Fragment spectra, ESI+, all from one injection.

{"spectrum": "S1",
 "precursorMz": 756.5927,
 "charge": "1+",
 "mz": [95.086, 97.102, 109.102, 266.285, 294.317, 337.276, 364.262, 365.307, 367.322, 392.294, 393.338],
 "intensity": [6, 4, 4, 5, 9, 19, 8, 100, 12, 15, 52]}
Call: Ion formula C43H83NO7P+; adduct and structure open. Likely class: Glycerophospholipids. Confidence 1.00. tR 23.4 min.
Assigned peaks: m/z 95.086 C7H11+; m/z 97.102 C7H13+; m/z 109.102 C8H13+; m/z 266.285 C18H36N+; m/z 294.317 C20H40N+; m/z 337.276 C21H37O3+; m/z 364.262 C18H39NO4P+; m/z 365.307 C23H41O3+; m/z 367.322 C23H43O3+; m/z 392.294 C20H43NO4P+; m/z 393.338 C25H45O3+

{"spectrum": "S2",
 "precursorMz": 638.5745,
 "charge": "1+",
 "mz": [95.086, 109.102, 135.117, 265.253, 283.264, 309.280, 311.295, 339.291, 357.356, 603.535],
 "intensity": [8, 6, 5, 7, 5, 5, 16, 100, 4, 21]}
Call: [M+NH4]+ of DG 18:1_18:1, C39H72O5 (rule-based lipid annotation). tR 23.5 min.
Assigned peaks: m/z 95.086 C7H11+; m/z 109.102 C8H13+; m/z 135.117 C10H15+; m/z 265.253 C18H33O+; m/z 283.264 C18H35O2+; m/z 309.280 C20H37O2+; m/z 311.295 C20H39O2+; m/z 339.291 C21H39O3+; m/z 603.535 C39H71O4+ (H2O + NH3 lost)

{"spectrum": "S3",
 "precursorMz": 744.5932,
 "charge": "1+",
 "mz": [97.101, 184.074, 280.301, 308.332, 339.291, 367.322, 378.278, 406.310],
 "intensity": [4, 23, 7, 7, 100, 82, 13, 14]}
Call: C42H83NO7P+; most likely C42H82NO7P as [M+H]+. No structure assigned. Likely class: Glycerophospholipids. Confidence 0.99. tR 23.5 min.
Assigned peaks: m/z 97.101 C7H13+; m/z 184.074 C5H15NO4P+; m/z 280.301 C19H38N+; m/z 308.332 C21H42N+; m/z 339.291 C21H39O3+; m/z 367.322 C23H43O3+; m/z 378.278 C19H41NO4P+; m/z 406.310 C21H45NO4P+

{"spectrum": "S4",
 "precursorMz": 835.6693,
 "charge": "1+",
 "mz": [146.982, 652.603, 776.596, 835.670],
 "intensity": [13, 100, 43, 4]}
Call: Lipid SM 42:2;O2 (C47H93N2O6P, [M+Na]+); chains and positions are not fixed. Confidence 0.95. tR 23.5 min.
Assigned peaks: m/z 146.982 C2H5NaO4P+; m/z 776.596 C44H84NNaO6P+ (C3H9N lost); m/z 835.670 C47H93N2NaO6P+ (precursor)

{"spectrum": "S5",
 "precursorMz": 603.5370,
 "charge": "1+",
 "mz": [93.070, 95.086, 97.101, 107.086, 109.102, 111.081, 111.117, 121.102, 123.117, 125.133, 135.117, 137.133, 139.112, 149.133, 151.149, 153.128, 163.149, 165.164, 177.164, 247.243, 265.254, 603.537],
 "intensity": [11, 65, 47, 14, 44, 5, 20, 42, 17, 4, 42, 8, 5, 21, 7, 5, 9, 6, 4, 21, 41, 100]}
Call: Ion formula C39H71O4+; adduct and structure open. Likely class: Glycerolipids. Confidence 1.00. tR 23.5 min.
Assigned peaks: m/z 93.070 C7H9+; m/z 95.086 C7H11+; m/z 97.101 C7H13+; m/z 107.086 C8H11+; m/z 109.102 C8H13+; m/z 111.081 C7H11O+; m/z 111.117 C8H15+; m/z 121.102 C9H13+; m/z 123.117 C9H15+; m/z 125.133 C9H17+; m/z 135.117 C10H15+; m/z 137.133 C10H17+; m/z 139.112 C9H15O+; m/z 149.133 C11H17+; m/z 151.149 C11H19+; m/z 153.128 C10H17O+; m/z 163.149 C12H19+; m/z 165.164 C12H21+; m/z 177.164 C13H21+; m/z 247.243 C18H31+; m/z 265.254 C18H33O+; m/z 603.537 C39H71O4+ (precursor)

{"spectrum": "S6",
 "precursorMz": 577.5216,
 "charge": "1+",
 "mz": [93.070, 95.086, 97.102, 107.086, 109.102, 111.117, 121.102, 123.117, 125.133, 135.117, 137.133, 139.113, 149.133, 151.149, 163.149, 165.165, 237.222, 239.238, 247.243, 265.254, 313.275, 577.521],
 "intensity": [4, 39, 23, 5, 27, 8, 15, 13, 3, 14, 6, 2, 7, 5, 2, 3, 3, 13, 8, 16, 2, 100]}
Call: Ion formula C37H69O4+; adduct and structure open. Likely class: Glycerolipids. Confidence 1.00. tR 23.6 min.
Assigned peaks: m/z 93.070 C7H9+; m/z 95.086 C7H11+; m/z 97.102 C7H13+; m/z 107.086 C8H11+; m/z 109.102 C8H13+; m/z 111.117 C8H15+; m/z 121.102 C9H13+; m/z 123.117 C9H15+; m/z 125.133 C9H17+; m/z 135.117 C10H15+; m/z 137.133 C10H17+; m/z 139.113 C9H15O+; m/z 149.133 C11H17+; m/z 151.149 C11H19+; m/z 163.149 C12H19+; m/z 165.165 C12H21+; m/z 237.222 C16H29O+; m/z 239.238 C16H31O+; m/z 247.243 C18H31+; m/z 265.254 C18H33O+; m/z 313.275 C19H37O3+; m/z 577.521 C37H69O4+ (precursor)

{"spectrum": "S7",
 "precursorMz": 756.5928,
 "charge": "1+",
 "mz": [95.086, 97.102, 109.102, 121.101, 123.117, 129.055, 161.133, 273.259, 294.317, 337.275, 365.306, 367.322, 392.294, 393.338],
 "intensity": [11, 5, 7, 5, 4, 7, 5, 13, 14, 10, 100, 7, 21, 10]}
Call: Ion formula C43H83NO7P+; adduct and structure open. Likely class: Glycerophospholipids. Confidence 1.00. tR 23.6 min.
Assigned peaks: m/z 95.086 C7H11+; m/z 97.102 C7H13+; m/z 109.102 C8H13+; m/z 121.101 C9H13+; m/z 123.117 C9H15+; m/z 129.055 C6H9O3+; m/z 161.133 C12H17+; m/z 273.259 C20H33+; m/z 294.317 C20H40N+; m/z 337.275 C21H37O3+; m/z 365.306 C23H41O3+; m/z 367.322 C23H43O3+; m/z 392.294 C20H43NO4P+; m/z 393.338 C25H45O3+

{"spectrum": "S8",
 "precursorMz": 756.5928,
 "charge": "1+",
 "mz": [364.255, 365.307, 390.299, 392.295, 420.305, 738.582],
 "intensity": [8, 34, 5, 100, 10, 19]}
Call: Ion formula C43H83NO7P+; adduct and structure open. Likely class: Glycerophospholipids. Confidence 0.98. tR 23.6 min.
Assigned peaks: m/z 365.307 C23H41O3+; m/z 738.582 C43H81NO6P+ (H2O lost)

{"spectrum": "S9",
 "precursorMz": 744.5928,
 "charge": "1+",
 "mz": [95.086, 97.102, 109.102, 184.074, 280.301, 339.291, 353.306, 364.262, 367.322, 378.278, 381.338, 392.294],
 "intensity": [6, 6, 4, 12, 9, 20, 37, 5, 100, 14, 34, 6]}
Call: C42H83NO7P+; most likely C42H82NO7P as [M+H]+. No structure assigned. Likely class: Glycerophospholipids. Confidence 1.00. tR 23.7 min.
Assigned peaks: m/z 95.086 C7H11+; m/z 97.102 C7H13+; m/z 109.102 C8H13+; m/z 184.074 C5H15NO4P+; m/z 280.301 C19H38N+; m/z 339.291 C21H39O3+; m/z 353.306 C22H41O3+; m/z 364.262 C18H39NO4P+; m/z 367.322 C23H43O3+; m/z 378.278 C19H41NO4P+; m/z 381.338 C24H45O3+; m/z 392.294 C20H43NO4P+

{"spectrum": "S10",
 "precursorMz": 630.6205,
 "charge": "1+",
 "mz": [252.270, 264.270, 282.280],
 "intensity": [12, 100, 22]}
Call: Fragments are those of a ceramide. Mass fits Cer 18:1;O2/24:1, C42H81NO3, as [M+H-H2O]+. tR 23.7 min.
Assigned peaks: m/z 252.270 C17H34N+; m/z 264.270 C18H34N+; m/z 282.280 C18H36NO+

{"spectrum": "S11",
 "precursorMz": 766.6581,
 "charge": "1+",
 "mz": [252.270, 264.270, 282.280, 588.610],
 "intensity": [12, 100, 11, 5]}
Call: C46H88NO7+; most likely C46H89NO8 as [M+H-H2O]+. No structure assigned. Likely class: Sphingolipids. Confidence 0.99. tR 23.7 min.
Assigned peaks: m/z 252.270 C17H34N+; m/z 264.270 C18H34N+; m/z 282.280 C18H36NO+; m/z 588.610 C40H78NO+ (C6H10O6 lost)

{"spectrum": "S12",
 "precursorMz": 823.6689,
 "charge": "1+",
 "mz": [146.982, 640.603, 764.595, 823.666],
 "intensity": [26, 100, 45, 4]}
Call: C46H93N2NaO6P+; most likely C46H93N2O6P as [M+Na]+. No structure assigned. Likely class: Sphingolipids. Confidence 0.92. tR 24.0 min.
Assigned peaks: m/z 146.982 C2H5NaO4P+; m/z 764.595 C43H84NNaO6P+ (C3H9N lost); m/z 823.666 C46H93N2NaO6P+ (precursor)

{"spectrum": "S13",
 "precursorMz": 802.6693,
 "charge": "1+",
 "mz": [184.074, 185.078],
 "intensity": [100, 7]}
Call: Lipid: PC O-38:1 (C46H92NO7P, [M+H]+). tR 24.1 min.
Assigned peaks: m/z 184.074 C5H15NO4P+

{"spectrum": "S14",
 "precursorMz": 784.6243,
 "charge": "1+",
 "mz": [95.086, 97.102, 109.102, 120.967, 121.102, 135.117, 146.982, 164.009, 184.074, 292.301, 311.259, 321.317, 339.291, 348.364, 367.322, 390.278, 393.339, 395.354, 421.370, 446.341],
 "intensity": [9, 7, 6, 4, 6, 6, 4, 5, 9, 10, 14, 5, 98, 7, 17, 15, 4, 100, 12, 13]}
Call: Lipid PE O-40:3 (C45H86NO7P, [M+H]+); chains and positions are not fixed. Confidence 0.99. tR 24.1 min.
Assigned peaks: m/z 95.086 C7H11+; m/z 97.102 C7H13+; m/z 109.102 C8H13+; m/z 121.102 C9H13+; m/z 135.117 C10H15+; m/z 184.074 C5H15NO4P+; m/z 292.301 C20H38N+; m/z 311.259 C19H35O3+; m/z 321.317 C22H41O+; m/z 339.291 C21H39O3+; m/z 348.364 C24H46N+; m/z 367.322 C23H43O3+; m/z 390.278 C20H41NO4P+; m/z 393.339 C25H45O3+; m/z 395.354 C25H47O3+; m/z 421.370 C27H49O3+; m/z 446.341 C24H49NO4P+

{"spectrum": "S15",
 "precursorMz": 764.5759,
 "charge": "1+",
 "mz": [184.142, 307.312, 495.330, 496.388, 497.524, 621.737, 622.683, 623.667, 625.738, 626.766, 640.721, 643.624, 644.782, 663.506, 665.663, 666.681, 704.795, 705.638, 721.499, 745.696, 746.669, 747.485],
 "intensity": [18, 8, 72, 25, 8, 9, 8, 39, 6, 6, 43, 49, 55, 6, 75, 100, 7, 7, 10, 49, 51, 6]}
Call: Unassigned. tR 24.3 min.

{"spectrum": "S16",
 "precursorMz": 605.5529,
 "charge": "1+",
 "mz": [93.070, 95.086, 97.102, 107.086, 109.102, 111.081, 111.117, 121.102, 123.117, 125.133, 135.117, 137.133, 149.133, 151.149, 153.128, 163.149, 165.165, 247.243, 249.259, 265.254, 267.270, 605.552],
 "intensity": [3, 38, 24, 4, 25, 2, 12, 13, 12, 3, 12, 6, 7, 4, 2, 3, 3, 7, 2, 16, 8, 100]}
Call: C39H73O4+; most likely C39H74O5 as [M+H-H2O]+. No structure assigned. Likely class: Glycerolipids. Confidence 0.95. tR 24.4 min.
Assigned peaks: m/z 93.070 C7H9+; m/z 95.086 C7H11+; m/z 97.102 C7H13+; m/z 107.086 C8H11+; m/z 109.102 C8H13+; m/z 111.081 C7H11O+; m/z 111.117 C8H15+; m/z 121.102 C9H13+; m/z 123.117 C9H15+; m/z 125.133 C9H17+; m/z 135.117 C10H15+; m/z 137.133 C10H17+; m/z 149.133 C11H17+; m/z 151.149 C11H19+; m/z 153.128 C10H17O+; m/z 163.149 C12H19+; m/z 165.165 C12H21+; m/z 247.243 C18H31+; m/z 249.259 C18H33+; m/z 265.254 C18H33O+; m/z 267.270 C18H35O+; m/z 605.552 C39H73O4+ (precursor)

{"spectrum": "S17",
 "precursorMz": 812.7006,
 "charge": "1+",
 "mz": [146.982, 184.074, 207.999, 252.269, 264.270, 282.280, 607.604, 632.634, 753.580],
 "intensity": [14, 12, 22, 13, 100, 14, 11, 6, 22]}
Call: Level 3: HexCer 18:1;O2/24:0 | C48H93NO8 | [M+H]+. tR 24.6 min.
Assigned peaks: m/z 252.269 C17H34N+; m/z 264.270 C18H34N+; m/z 282.280 C18H36NO+; m/z 607.604 C40H79O3+; m/z 632.634 C42H82NO2+ (C6H12O6 lost)

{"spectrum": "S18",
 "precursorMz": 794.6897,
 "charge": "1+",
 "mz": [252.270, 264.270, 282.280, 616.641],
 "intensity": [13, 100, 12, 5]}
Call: C48H92NO7+; most likely C48H93NO8 as [M+H-H2O]+. No structure assigned. Likely class: Sphingolipids. Confidence 0.99. tR 24.6 min.
Assigned peaks: m/z 252.270 C17H34N+; m/z 264.270 C18H34N+; m/z 282.280 C18H36NO+; m/z 616.641 C42H82NO+ (C6H10O6 lost)

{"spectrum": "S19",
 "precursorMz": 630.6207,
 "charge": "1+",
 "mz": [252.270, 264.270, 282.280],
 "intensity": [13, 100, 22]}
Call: Head-group and chain ions give ceramide: Cer 18:1;O2/24:1, C42H81NO3, [M+H-H2O]+. Double-bond positions are not determined. tR 24.6 min.
Assigned peaks: m/z 252.270 C17H34N+; m/z 264.270 C18H34N+; m/z 282.280 C18H36NO+

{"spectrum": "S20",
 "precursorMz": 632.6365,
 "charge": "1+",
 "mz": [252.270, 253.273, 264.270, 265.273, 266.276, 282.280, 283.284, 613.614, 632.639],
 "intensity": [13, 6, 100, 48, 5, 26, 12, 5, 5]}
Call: Ion formula C42H82NO2+; adduct and structure open. Likely class: Sphingolipids. Confidence 1.00. tR 24.6 min.
Assigned peaks: m/z 252.270 C17H34N+; m/z 264.270 C18H34N+; m/z 282.280 C18H36NO+; m/z 632.639 C42H82NO2+ (precursor)

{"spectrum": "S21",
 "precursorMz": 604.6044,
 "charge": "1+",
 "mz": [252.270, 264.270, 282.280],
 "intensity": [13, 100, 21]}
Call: Level 3: Cer 18:1;O2/22:0 | C40H79NO3 | [M+H-H2O]+. tR 24.6 min.
Assigned peaks: m/z 252.270 C17H34N+; m/z 264.270 C18H34N+; m/z 282.280 C18H36NO+

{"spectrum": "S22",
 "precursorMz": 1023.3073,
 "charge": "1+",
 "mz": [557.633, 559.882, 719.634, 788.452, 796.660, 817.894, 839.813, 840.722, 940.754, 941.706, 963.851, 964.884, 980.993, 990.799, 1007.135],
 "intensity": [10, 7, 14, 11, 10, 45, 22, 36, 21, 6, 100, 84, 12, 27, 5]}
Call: Unassigned. tR 24.9 min.

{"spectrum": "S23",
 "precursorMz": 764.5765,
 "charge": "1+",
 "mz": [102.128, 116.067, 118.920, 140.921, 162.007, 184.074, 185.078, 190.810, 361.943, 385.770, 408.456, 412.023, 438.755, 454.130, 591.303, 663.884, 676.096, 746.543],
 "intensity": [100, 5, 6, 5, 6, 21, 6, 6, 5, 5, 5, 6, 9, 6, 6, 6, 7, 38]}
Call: Unknown. tR 25.0 min.

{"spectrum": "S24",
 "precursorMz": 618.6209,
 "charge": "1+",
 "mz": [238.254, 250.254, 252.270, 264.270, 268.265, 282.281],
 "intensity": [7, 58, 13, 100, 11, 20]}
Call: Fragments are those of a ceramide. Mass fits Cer 41:1;O2, C41H81NO3, as [M+H-H2O]+. tR 25.1 min.
Assigned peaks: m/z 238.254 C16H32N+; m/z 250.254 C17H32N+; m/z 252.270 C17H34N+; m/z 264.270 C18H34N+; m/z 268.265 C17H34NO+; m/z 282.281 C18H36NO+

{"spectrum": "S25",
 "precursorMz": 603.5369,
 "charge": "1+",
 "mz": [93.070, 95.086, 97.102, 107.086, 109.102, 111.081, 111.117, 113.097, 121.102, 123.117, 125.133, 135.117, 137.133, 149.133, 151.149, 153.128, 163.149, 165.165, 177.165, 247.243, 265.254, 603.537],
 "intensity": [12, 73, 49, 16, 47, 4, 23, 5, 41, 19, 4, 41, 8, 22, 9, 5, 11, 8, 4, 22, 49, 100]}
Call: Ion formula C39H71O4+; adduct and structure open. Likely class: Glycerolipids. Confidence 1.00. tR 25.9 min.
Assigned peaks: m/z 93.070 C7H9+; m/z 95.086 C7H11+; m/z 97.102 C7H13+; m/z 107.086 C8H11+; m/z 109.102 C8H13+; m/z 111.081 C7H11O+; m/z 111.117 C8H15+; m/z 113.097 C7H13O+; m/z 121.102 C9H13+; m/z 123.117 C9H15+; m/z 125.133 C9H17+; m/z 135.117 C10H15+; m/z 137.133 C10H17+; m/z 149.133 C11H17+; m/z 151.149 C11H19+; m/z 153.128 C10H17O+; m/z 163.149 C12H19+; m/z 165.165 C12H21+; m/z 177.165 C13H21+; m/z 247.243 C18H31+; m/z 265.254 C18H33O+; m/z 603.537 C39H71O4+ (precursor)

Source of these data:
Source: Homo sapiens
Instrument: LTQ Orbitrap Velos
Material: cells
Strain: HEK293T
Treatment: empty vector control (PLVX)
Time: 48 h
Data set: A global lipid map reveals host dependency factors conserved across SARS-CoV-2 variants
